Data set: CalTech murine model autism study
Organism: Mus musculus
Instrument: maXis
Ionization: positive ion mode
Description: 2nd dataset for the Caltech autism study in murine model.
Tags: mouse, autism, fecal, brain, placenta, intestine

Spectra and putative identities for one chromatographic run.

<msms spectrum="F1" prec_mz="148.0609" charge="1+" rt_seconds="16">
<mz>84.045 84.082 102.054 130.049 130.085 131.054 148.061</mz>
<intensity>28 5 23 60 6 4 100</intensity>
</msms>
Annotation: glutamic acid, NC(CCC(=O)O)C(=O)O; C5H9NO4, [M+H]+. No standard was run. Class: Carboxylic acids and derivatives.
Possible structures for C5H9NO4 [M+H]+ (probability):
- glutamic acid, NC(CCC(=O)O)C(=O)O: 90%
- something else: 10%

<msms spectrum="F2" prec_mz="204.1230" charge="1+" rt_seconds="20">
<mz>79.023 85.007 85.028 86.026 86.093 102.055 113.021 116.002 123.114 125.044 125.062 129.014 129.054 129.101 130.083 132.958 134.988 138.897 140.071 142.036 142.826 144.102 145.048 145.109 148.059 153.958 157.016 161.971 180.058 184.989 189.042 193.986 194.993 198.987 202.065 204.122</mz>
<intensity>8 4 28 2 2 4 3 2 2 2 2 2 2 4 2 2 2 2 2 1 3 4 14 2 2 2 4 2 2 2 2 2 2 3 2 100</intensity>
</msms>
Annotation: Ion formula C9H18NO4+; adduct and structure open.

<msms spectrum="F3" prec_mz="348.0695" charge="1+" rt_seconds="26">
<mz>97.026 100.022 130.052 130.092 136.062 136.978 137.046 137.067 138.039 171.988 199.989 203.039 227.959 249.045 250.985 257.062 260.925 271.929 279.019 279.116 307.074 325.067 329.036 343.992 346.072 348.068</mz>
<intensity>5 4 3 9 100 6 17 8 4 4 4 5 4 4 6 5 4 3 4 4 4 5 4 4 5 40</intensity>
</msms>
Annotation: adenosine 5'-monophosphate, Nc1ncnc2c1ncn2C1OC(COP(=O)(O)O)C(O)C1O or a close isomer (C10H14N5O7P, [M+H]+).
Possible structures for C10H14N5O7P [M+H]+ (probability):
- adenosine 5'-monophosphate, Nc1ncnc2c1ncn2C1OC(COP(=O)(O)O)C(O)C1O: 46%
- 2'-Adenylic acid, Nc1ncnc2c1ncn2C1OC(CO)C(O)C1OP(=O)(O)O: 13%
- 3'-AMP, Nc1ncnc2c1ncn2C1OC(CO)C(OP(=O)(O)O)C1O: 11%
- 7-(5-O-phosphono-ribofuranosyl)-7H-purin-2-amine, N=c1nc2ncn(C3OC(COP(=O)(O)O)C(O)C3O)c2c[nH]1: 10%
- Alpha-adenosine monophosphate, Nc1ncnc2ncn(C3OC(COP(=O)(O)O)C(O)C3O)c12: 3%
- something else: 17%

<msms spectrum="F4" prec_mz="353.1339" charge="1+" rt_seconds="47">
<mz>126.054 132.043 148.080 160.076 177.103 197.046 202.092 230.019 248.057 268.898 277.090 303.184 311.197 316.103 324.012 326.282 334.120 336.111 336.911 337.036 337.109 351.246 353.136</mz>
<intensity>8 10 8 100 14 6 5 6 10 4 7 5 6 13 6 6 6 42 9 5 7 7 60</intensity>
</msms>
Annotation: Ion formula C16H21N2O7+; adduct and structure open.

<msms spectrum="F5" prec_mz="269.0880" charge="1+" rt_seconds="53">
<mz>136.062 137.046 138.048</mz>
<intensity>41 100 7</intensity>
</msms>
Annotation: Inosine, O=c1nc[nH]c2c1ncn2C1OC(CO)C(O)C1O; C10H12N4O5, [M+H]+. No standard was run. Class: Purine nucleosides.
Possible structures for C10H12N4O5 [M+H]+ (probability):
- Inosine, O=c1nc[nH]c2c1ncn2C1OC(CO)C(O)C1O: 91%
- something else: 9%

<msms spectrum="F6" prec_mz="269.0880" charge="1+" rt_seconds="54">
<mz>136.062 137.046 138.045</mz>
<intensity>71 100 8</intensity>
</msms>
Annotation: Inosine, O=c1nc[nH]c2c1ncn2C1OC(CO)C(O)C1O; C10H12N4O5, [M+H]+. No standard was run. Class: Purine nucleosides.
Possible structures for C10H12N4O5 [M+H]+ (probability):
- Inosine, O=c1nc[nH]c2c1ncn2C1OC(CO)C(O)C1O: 90%
- something else: 10%

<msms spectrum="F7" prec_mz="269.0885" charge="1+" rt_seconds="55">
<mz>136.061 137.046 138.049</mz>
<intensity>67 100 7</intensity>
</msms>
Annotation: Inosine, O=c1nc[nH]c2c1ncn2C1OC(CO)C(O)C1O; C10H12N4O5, [M+H]+. No standard was run. Class: Purine nucleosides.
Possible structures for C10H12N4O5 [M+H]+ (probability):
- Inosine, O=c1nc[nH]c2c1ncn2C1OC(CO)C(O)C1O: 90%
- something else: 10%

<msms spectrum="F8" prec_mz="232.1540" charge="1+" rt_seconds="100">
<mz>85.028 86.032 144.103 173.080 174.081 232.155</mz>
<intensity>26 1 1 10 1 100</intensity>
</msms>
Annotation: CAR 4:0, C11H21NO4, [M+H]+ (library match). Belongs to acylcarnitine.
